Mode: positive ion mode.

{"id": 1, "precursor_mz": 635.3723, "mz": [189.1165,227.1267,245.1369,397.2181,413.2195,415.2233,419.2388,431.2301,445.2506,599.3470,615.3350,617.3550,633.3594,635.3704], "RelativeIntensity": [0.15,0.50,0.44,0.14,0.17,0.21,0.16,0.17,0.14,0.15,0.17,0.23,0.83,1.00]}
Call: Unknown. Retention 299 s.

{"id": 2, "precursor_mz": 211.1687, "z": "1+", "mz": [99.0449,105.0337,107.0877,119.0846,123.1156,125.0992,133.1023,135.1180,149.0607,153.1248,175.1115,175.1474,193.1587,211.1689], "RelativeIntensity": [0.48,0.28,0.16,0.22,0.19,0.11,0.51,1.00,0.39,0.26,0.12,0.93,0.55,0.50], "assignment": ["C5H7O2+","","","","C9H15+","","C10H13+","C10H15+","","","","C13H19+","C13H21O+","C13H23O2+ precursor"]}
Call: Composition C13H23O2+; not identified further. Retention 240 s.

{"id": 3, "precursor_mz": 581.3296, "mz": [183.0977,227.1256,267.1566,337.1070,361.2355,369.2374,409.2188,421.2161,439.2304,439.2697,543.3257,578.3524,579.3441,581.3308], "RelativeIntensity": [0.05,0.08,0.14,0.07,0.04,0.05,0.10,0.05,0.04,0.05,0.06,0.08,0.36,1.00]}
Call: No confident match or formula. Retention 349 s.

{"id": 4, "precursor_mz": 459.2589, "z": "1+", "mz": [125.0966,133.1009,151.1106,189.1132,227.1277,245.1398,253.1432,254.1499,271.1535,423.2397,424.2432,441.2478,442.2508,457.2542], "RelativeIntensity": [0.14,0.14,0.17,0.14,0.51,0.19,1.00,0.14,0.20,0.31,0.13,0.93,0.28,0.17], "assignment": ["C8H13O+","C10H13+","C10H15O+","C9H17O4+","C12H19O4+","C12H21O5+","C14H21O4+","C14H22O4+•","C14H23O5+","C23H35O7+","","C23H37O8+","",""]}
Call: C23H39O9+ fits the precursor and fragments; [M+H]+ of C23H38O9. Structure not assigned. Retention 296 s.

{"id": 5, "precursor_mz": 272.1851, "z": "1+", "mz": [93.0700,135.1240,155.1049,159.1343,191.1405,195.1380,196.1419,255.1590,256.1676,272.1821], "RelativeIntensity": [0.06,0.05,0.05,0.04,0.04,0.50,0.11,1.00,0.14,0.11], "assignment": ["C7H9+","","","","","C12H19O2+","","C14H23O4+","",""]}
Call: Likely formula C14H22O4 ([M+NH4]+, ion C14H26NO4+). Retention 279 s.

{"id": 6, "precursor_mz": 590.3543, "z": "1+", "mz": [123.0796,125.0963,189.1110,227.1276,243.1251,245.1351,369.2252,385.2238,413.2158,555.3159,556.3218,573.3287,574.3349,590.3455], "RelativeIntensity": [0.21,0.25,0.35,0.96,0.24,0.30,0.33,0.36,0.49,1.00,0.29,0.47,0.33,0.22], "assignment": ["C8H11O+","C8H13O+","C9H17O4+","C12H19O4+","C15H17NO2+•","","C20H33O6+","C20H33O7+","C21H33O8+","C29H47O10+","","C29H49O11+","C29H50O11+•",""]}
Call: Composition C29H52NO11+; not identified further. Retention 314 s.

{"id": 7, "precursor_mz": 309.2064, "z": "1+", "mz": [99.0449,117.0899,135.0813,137.0944,145.1035,147.1165,167.1078,209.1519,215.1376,273.1861,275.1966,291.1658,291.1961,293.2093], "RelativeIntensity": [0.33,0.29,0.34,0.23,0.22,0.32,0.20,0.20,0.24,0.39,0.30,0.20,1.00,0.40], "assignment": ["C5H7O2+","C6H13O2+","C9H11O+","","","C11H15+","C10H15O2+","C13H21O2+","","C18H25O2+","","","C18H27O3+",""]}
Call: Composition C18H29O4+; not identified further. Retention 224 s.

{"id": 8, "precursor_mz": 300.2890, "z": "1+", "mz": [95.0863,97.1032,111.1172,113.0959,189.1662,235.2022,252.2690,263.1995,265.1776,281.2439,282.2776,283.1870,283.2807,300.2876], "RelativeIntensity": [0.08,0.11,0.07,0.06,0.07,0.07,0.27,0.06,0.13,0.12,1.00,0.08,0.38,0.90], "assignment": ["C7H11+","","C8H15+","C7H13O+","","","C17H34N+","","","","C18H36NO+","","","C18H38NO2+ precursor"]}
Call: Composition C18H38NO2+; not identified further. Retention 345 s.

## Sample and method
Organism listed for the study: Homo sapiens
Mass spectrometer: maXis
Preparation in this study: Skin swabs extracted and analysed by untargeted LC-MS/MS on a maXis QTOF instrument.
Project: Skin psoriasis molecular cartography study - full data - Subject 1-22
Keywords: Skin, Psoriasis
MassIVE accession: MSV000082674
